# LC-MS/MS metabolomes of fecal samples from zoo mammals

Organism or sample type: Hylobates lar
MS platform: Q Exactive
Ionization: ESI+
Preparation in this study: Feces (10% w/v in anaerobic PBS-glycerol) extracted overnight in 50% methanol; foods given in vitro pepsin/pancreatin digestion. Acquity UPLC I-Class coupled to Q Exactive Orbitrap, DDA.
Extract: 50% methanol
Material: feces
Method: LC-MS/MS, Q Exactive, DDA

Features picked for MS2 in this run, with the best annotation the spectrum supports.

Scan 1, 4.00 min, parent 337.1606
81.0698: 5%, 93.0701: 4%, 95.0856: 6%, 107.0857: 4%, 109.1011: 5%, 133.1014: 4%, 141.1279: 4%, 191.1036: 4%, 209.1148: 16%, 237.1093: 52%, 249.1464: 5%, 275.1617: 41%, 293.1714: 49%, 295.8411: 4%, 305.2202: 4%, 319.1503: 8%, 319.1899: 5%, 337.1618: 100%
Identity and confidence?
Likely formula C16H26O6 ([M+Na]+, ion C16H26NaO6+).
Peak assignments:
  m/z 81.0698 C6H9+
  m/z 93.0701 C7H9+
  m/z 95.0856 C7H11+
  m/z 107.0857 C8H11+
  m/z 109.1011 C8H13+
  m/z 133.1014 C10H13+
  m/z 141.1279 C9H17O+
  m/z 191.1036 C10H16NaO2+
  m/z 209.1148 C10H18NaO3+
  m/z 237.1093 C11H18NaO4+
  m/z 249.1464 C13H22NaO3+ (C3H4O3 lost)
  m/z 275.1617 C15H24NaO3+ (CH2O3 lost)
  m/z 293.1714 C15H26NaO4+ (CO2 lost)
  m/z 319.1503 C16H24NaO5+ (H2O lost)
  m/z 337.1618 precursor

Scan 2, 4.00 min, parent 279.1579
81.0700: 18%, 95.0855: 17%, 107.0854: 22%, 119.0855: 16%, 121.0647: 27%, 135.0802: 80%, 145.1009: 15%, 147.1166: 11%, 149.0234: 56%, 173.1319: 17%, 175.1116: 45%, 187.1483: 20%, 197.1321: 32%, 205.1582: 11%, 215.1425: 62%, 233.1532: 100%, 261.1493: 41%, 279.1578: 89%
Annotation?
Level 3: related to the [M+H]+ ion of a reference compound, CC(C(=O)O)=C1CCC2(C)CCC(O)C(C)C2C1=O, with +C (+12.0000 Da). Ion C16H23O4+, neutral C16H22O4. The scaffold is a hypothesis.
Peak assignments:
  m/z 81.0700 C6H9+
  m/z 95.0855 C7H11+
  m/z 107.0854 C8H11+
  m/z 119.0855 C9H11+
  m/z 121.0647 C8H9O+
  m/z 135.0802 C9H11O+
  m/z 145.1009 C11H13+
  m/z 147.1166 C11H15+
  m/z 173.1319 C13H17+
  m/z 175.1116 C12H15O+
  m/z 187.1483 C14H19+ (C2H4O4 lost)
  m/z 197.1321 C15H17+ (CH6O4 lost)
  m/z 205.1582 C14H21O+ (C2H2O3 lost)
  m/z 215.1425 C15H19O+ (CH2O2 + H2O lost)
  m/z 233.1532 C15H21O2+ (CH2O2 lost)
  m/z 261.1493 C16H21O3+ (H2O lost)
  m/z 279.1578 precursor

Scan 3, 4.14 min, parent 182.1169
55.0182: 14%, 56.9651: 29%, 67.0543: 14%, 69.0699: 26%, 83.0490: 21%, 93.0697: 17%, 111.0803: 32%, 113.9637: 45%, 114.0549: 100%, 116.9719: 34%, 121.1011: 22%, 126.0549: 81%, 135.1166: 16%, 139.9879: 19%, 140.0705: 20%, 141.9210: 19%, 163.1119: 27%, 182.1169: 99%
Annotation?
The ion is C10H16NO2+.
Peak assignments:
  m/z 55.0182 C3H3O+
  m/z 67.0543 C5H7+
  m/z 69.0699 C5H9+
  m/z 83.0490 C5H7O+ (C5H9NO lost)
  m/z 93.0697 C7H9+ (C3H7NO2 lost)
  m/z 111.0803 C7H11O+ (C3H5NO lost)
  m/z 114.0549 C5H8NO2+ (C5H8 lost)
  m/z 121.1011 C9H13+ (CH3NO2 lost)
  m/z 126.0549 C6H8NO2+ (C4H8 lost)
  m/z 140.0705 C7H10NO2+ (C3H6 lost)
  m/z 182.1169 precursor
Ranked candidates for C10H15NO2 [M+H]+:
  Hexapropymate, C#CCC1(OC(N)=O)CCCCC1 (21%)
  1-(3-methylcyclobutyl)piperidine-2,4-dione, CC1CC(N2CCC(=O)CC2=O)C1 (4%)
  other (75%)

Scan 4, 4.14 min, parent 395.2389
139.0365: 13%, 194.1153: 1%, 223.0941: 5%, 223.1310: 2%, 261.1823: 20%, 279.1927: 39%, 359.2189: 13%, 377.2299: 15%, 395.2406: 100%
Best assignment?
Likely formula C20H36O6 ([M+Na]+, ion C20H36NaO6+).
Peak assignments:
  m/z 139.0365 C5H8NaO3+
  m/z 223.0941 C10H16NaO4+
  m/z 223.1310 C11H20NaO3+
  m/z 261.1823 C15H26NaO2+
  m/z 279.1927 C15H28NaO3+
  m/z 377.2299 C20H34NaO5+ (H2O lost)
  m/z 395.2406 precursor

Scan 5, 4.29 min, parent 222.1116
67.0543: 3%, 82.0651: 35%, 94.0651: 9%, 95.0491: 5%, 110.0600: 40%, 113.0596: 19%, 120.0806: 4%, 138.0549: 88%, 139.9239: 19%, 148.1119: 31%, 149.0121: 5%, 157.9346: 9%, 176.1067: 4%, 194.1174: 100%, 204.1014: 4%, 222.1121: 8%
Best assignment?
Likely formula C12H15NO3 ([M+H]+, ion C12H16NO3+).
Peak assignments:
  m/z 82.0651 C5H8N+
  m/z 94.0651 C6H8N+
  m/z 95.0491 C6H7O+
  m/z 110.0600 C6H8NO+
  m/z 113.0596 C6H9O2+
  m/z 138.0549 C7H8NO2+ (C5H8O lost)
  m/z 148.1119 C10H14N+ (C2H2O3 lost)
  m/z 176.1067 C11H14NO+ (CH2O2 lost)
  m/z 194.1174 C11H16NO2+ (CO lost)
  m/z 204.1014 C12H14NO2+ (H2O lost)
  m/z 222.1121 precursor
Ranked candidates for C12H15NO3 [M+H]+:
  CCC(C)C1C(=O)OCc2ccc(C=O)n21 (42%)
  Cc1ccc(C=O)n1C1C(=O)OC(C)C1C (in silico) (3%)
  other (55%)

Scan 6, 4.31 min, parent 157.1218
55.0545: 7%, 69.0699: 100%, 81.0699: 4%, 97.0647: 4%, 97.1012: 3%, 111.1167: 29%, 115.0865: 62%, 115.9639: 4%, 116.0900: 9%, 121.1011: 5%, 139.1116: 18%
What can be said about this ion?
Likely formula C9H16O2 ([M+H]+, ion C9H17O2+). Class: Lactones.
Peak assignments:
  m/z 55.0545 C4H7+
  m/z 69.0699 C5H9+ (C4H8O2 lost)
  m/z 97.0647 C6H9O+ (C3H8O lost)
  m/z 111.1167 C8H15+ (CH2O2 lost)
  m/z 121.1011 C9H13+ (2 H2O lost)
  m/z 139.1116 C9H15O+ (H2O lost)

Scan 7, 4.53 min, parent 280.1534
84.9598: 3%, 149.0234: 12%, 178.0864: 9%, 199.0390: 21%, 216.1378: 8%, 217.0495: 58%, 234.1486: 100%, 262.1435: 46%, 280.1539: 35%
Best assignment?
The ion is C15H22NO4+.
Peak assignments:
  m/z 149.0234 C8H5O3+
  m/z 178.0864 C10H12NO2+
  m/z 216.1378 C14H18NO+ (CH2O2 + H2O lost)
  m/z 234.1486 C14H20NO2+ (CH2O2 lost)
  m/z 262.1435 C15H20NO3+ (H2O lost)
  m/z 280.1539 precursor

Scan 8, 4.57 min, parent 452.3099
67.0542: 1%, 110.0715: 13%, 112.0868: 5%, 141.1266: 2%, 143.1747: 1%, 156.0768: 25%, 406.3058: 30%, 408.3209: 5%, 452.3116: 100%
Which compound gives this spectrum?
Likely formula C24H41N3O5 ([M+H]+, ion C24H42N3O5+). Class: Carboxylic acids and derivatives.
Peak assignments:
  m/z 110.0715 C5H8N3+
  m/z 112.0868 C5H10N3+
  m/z 141.1266 C9H17O+
  m/z 156.0768 C6H10N3O2+
  m/z 406.3058 C23H40N3O3+ (CH2O2 lost)
  m/z 408.3209 C23H42N3O3+ (CO2 lost)
  m/z 452.3116 precursor
Ranked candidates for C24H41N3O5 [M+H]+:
  O=C(O)CCCCCCCCCCCCCCCCC(=O)NC(Cc1cnc[nH]1)C(=O)O (in silico) (12%)
  O=C(CCCCCCCC1OC1CCCCCCCCO)NC(Cc1cnc[nH]1)C(=O)O (in silico) (4%)
  other (84%)

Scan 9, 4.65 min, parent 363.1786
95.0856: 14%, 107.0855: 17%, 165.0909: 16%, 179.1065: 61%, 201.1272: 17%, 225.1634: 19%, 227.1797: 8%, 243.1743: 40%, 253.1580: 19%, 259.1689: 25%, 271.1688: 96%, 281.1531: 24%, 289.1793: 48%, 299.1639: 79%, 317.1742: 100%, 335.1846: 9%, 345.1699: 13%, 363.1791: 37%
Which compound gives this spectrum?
Likely formula C20H26O6 ([M+H]+, ion C20H27O6+).
Peak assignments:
  m/z 95.0856 C7H11+
  m/z 107.0855 C8H11+
  m/z 165.0909 C10H13O2+
  m/z 179.1065 C11H15O2+
  m/z 201.1272 C14H17O+
  m/z 225.1634 C17H21+
  m/z 227.1797 C17H23+
  m/z 243.1743 C17H23O+
  m/z 253.1580 C18H21O+
  m/z 259.1689 C17H23O2+
  m/z 271.1688 C18H23O2+ (C2H4O4 lost)
  m/z 281.1531 C19H21O2+ (CH6O4 lost)
  m/z 289.1793 C18H25O3+ (C2H2O3 lost)
  m/z 299.1639 C19H23O3+ (CH2O2 + H2O lost)
  m/z 317.1742 C19H25O4+ (CH2O2 lost)
  m/z 335.1846 C19H27O5+ (CO lost)
  m/z 345.1699 C20H25O5+ (H2O lost)
  m/z 363.1791 precursor

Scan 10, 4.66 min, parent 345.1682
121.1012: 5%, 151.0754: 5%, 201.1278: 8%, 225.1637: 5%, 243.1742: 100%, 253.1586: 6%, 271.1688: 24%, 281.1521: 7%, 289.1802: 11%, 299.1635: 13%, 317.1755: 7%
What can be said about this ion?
The ion is C20H25O5+.
Peak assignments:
  m/z 121.1012 C9H13+
  m/z 151.0754 C9H11O2+
  m/z 201.1278 C14H17O+
  m/z 225.1637 C17H21+
  m/z 243.1742 C17H23O+
  m/z 253.1586 C18H21O+ (C2H4O4 lost)
  m/z 271.1688 C18H23O2+ (C2H2O3 lost)
  m/z 289.1802 C18H25O3+ (C2O2 lost)
  m/z 299.1635 C19H23O3+ (CH2O2 lost)
  m/z 317.1755 C19H25O4+ (CO lost)

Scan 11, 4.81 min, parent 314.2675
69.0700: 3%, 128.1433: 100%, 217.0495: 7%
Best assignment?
The ion is C18H36NO3+.
Peak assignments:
  m/z 128.1433 C8H18N+

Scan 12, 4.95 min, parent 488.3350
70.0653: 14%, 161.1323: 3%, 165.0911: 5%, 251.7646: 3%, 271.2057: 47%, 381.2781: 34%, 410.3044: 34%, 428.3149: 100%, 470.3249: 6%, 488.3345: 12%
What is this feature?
The ion is C29H46NO5+. Class: Steroids and steroid derivatives.
Peak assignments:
  m/z 70.0653 C4H8N+
  m/z 165.0911 C10H13O2+
  m/z 271.2057 C19H27O+
  m/z 381.2781 C26H37O2+
  m/z 410.3044 C27H40NO2+ (C2H6O3 lost)
  m/z 428.3149 C27H42NO3+ (C2H4O2 lost)
  m/z 470.3249 C29H44NO4+ (H2O lost)
  m/z 488.3345 precursor

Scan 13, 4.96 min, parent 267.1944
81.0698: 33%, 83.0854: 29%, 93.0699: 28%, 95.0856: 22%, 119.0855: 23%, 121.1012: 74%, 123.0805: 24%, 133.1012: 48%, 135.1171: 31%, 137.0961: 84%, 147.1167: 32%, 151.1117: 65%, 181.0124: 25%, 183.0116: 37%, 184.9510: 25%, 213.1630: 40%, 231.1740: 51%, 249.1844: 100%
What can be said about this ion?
The ion is C16H27O3+.
Peak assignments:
  m/z 81.0698 C6H9+
  m/z 83.0854 C6H11+
  m/z 93.0699 C7H9+
  m/z 95.0856 C7H11+
  m/z 119.0855 C9H11+
  m/z 121.1012 C9H13+
  m/z 123.0805 C8H11O+
  m/z 133.1012 C10H13+
  m/z 135.1171 C10H15+
  m/z 137.0961 C9H13O+
  m/z 147.1167 C11H15+
  m/z 151.1117 C10H15O+
  m/z 213.1630 C16H21+ (3 H2O lost)
  m/z 231.1740 C16H23O+ (2 H2O lost)
  m/z 249.1844 C16H25O2+ (H2O lost)

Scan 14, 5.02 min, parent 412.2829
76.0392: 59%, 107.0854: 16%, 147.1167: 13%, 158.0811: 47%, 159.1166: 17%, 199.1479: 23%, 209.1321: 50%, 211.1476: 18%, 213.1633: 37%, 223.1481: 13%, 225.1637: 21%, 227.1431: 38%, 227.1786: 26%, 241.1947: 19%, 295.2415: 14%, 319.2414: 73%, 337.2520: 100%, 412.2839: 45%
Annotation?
The ion is C26H38NO3+. Class: Steroids and steroid derivatives. May be an in-source fragment.
Peak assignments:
  m/z 76.0392 C2H6NO2+
  m/z 107.0854 C8H11+
  m/z 147.1167 C11H15+
  m/z 158.0811 C7H12NO3+
  m/z 159.1166 C12H15+
  m/z 199.1479 C15H19+
  m/z 209.1321 C16H17+
  m/z 211.1476 C16H19+
  m/z 213.1633 C16H21+
  m/z 223.1481 C17H19+
  m/z 225.1637 C17H21+
  m/z 227.1431 C16H19O+
  m/z 227.1786 C17H23+
  m/z 241.1947 C18H25+
  m/z 295.2415 C22H31+
  m/z 319.2414 C24H31+ (C2H7NO3 lost)
  m/z 337.2520 C24H33O+ (C2H5NO2 lost)
  m/z 412.2839 precursor

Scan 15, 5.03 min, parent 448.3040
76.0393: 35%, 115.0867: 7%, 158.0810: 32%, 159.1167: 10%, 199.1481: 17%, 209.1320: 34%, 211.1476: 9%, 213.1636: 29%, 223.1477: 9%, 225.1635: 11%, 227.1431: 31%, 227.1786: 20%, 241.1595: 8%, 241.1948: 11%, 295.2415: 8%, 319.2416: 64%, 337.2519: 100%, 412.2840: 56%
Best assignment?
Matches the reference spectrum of glycocholic acid. Formula C26H43NO6, ion [M+H-H2O]+, structure CC(CCC(=O)NCC(=O)O)C1CCC2C3C(O)CC4CC(O)CCC4(C)C3CC(O)C12C. Class: Steroids and steroid derivatives.
Peak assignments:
  m/z 76.0393 C2H6NO2+
  m/z 158.0810 C7H12NO3+ from *C(C)CCC(=O)NCC(=O)O
  m/z 159.1167 C12H15+
  m/z 199.1481 C15H19+
  m/z 209.1320 C16H17+
  m/z 211.1476 C16H19+
  m/z 213.1636 C16H21+
  m/z 223.1477 C17H19+
  m/z 225.1635 C17H21+
  m/z 227.1431 C16H19O+
  m/z 227.1786 C17H23+
  m/z 241.1595 C17H21O+
  m/z 241.1948 C18H25+
  m/z 295.2415 C22H31+
  m/z 319.2416 C24H31+
  m/z 337.2519 C24H33O+
  m/z 412.2840 C26H38NO3+ (2 H2O lost)

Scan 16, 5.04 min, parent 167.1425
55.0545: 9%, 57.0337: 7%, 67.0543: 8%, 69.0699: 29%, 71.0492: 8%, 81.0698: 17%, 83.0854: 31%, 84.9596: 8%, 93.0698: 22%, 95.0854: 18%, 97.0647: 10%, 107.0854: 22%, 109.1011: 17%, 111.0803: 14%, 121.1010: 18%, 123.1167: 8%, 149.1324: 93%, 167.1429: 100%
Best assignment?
The ion is C11H19O+.
Peak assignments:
  m/z 55.0545 C4H7+
  m/z 57.0337 C3H5O+
  m/z 67.0543 C5H7+
  m/z 69.0699 C5H9+ (C6H10O lost)
  m/z 71.0492 C4H7O+ (C7H12 lost)
  m/z 81.0698 C6H9+ (C5H10O lost)
  m/z 83.0854 C6H11+ (C5H8O lost)
  m/z 93.0698 C7H9+ (C4H10O lost)
  m/z 95.0854 C7H11+ (C4H8O lost)
  m/z 97.0647 C6H9O+ (C5H10 lost)
  m/z 107.0854 C8H11+ (C3H8O lost)
  m/z 109.1011 C8H13+ (C3H6O lost)
  m/z 111.0803 C7H11O+ (C4H8 lost)
  m/z 121.1010 C9H13+ (C2H6O lost)
  m/z 123.1167 C9H15+ (C2H4O lost)
  m/z 149.1324 C11H17+ (H2O lost)
  m/z 167.1429 precursor

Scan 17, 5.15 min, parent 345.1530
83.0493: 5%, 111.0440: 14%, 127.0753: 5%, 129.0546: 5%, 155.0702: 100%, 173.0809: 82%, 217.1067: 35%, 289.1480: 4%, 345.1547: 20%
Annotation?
The ion is C16H25O8+.
Peak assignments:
  m/z 83.0493 C5H7O+
  m/z 111.0440 C6H7O2+
  m/z 127.0753 C7H11O2+
  m/z 129.0546 C6H9O3+
  m/z 155.0702 C8H11O3+
  m/z 173.0809 C8H13O4+
  m/z 217.1067 C10H17O5+
  m/z 345.1547 precursor

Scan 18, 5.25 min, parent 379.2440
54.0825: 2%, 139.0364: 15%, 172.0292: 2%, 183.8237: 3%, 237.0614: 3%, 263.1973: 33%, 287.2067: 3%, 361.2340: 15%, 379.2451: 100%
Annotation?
The ion is C20H36NaO5+.
Peak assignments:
  m/z 139.0364 C5H8NaO3+
  m/z 263.1973 C15H28NaO2+
  m/z 361.2340 C20H34NaO4+ (H2O lost)
  m/z 379.2451 precursor

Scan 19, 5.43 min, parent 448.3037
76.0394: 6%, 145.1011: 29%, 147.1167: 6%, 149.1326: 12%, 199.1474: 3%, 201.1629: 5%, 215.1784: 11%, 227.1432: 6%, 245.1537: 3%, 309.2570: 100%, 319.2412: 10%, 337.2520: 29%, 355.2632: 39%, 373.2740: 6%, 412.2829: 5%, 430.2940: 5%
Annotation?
The ion is C26H42NO5+. Class: Steroids and steroid derivatives.
Peak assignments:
  m/z 76.0394 C2H6NO2+
  m/z 145.1011 C11H13+
  m/z 147.1167 C11H15+
  m/z 149.1326 C11H17+
  m/z 201.1629 C15H21+
  m/z 215.1784 C16H23+
  m/z 227.1432 C16H19O+
  m/z 309.2570 C23H33+
  m/z 319.2412 C24H31+
  m/z 337.2520 C24H33O+
  m/z 355.2632 C24H35O2+ (C2H7NO3 lost)
  m/z 373.2740 C24H37O3+ (C2H5NO2 lost)
  m/z 412.2829 C26H38NO3+ (2 H2O lost)
  m/z 430.2940 C26H40NO4+ (H2O lost)

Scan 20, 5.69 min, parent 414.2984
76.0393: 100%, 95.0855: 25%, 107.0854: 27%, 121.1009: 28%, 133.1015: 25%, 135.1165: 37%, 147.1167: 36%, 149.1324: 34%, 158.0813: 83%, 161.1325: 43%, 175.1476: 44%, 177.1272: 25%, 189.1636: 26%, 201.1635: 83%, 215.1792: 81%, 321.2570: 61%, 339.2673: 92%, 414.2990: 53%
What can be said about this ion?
The ion is C26H40NO3+. Class: Steroids and steroid derivatives.
Peak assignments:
  m/z 76.0393 C2H6NO2+
  m/z 95.0855 C7H11+
  m/z 107.0854 C8H11+
  m/z 121.1009 C9H13+
  m/z 133.1015 C10H13+
  m/z 135.1165 C10H15+
  m/z 147.1167 C11H15+
  m/z 149.1324 C11H17+
  m/z 158.0813 C7H12NO3+
  m/z 161.1325 C12H17+
  m/z 175.1476 C13H19+
  m/z 177.1272 C12H17O+
  m/z 189.1636 C14H21+
  m/z 201.1635 C15H21+
  m/z 215.1792 C16H23+
  m/z 321.2570 C24H33+ (C2H7NO3 lost)
  m/z 339.2673 C24H35O+ (C2H5NO2 lost)
  m/z 414.2990 precursor
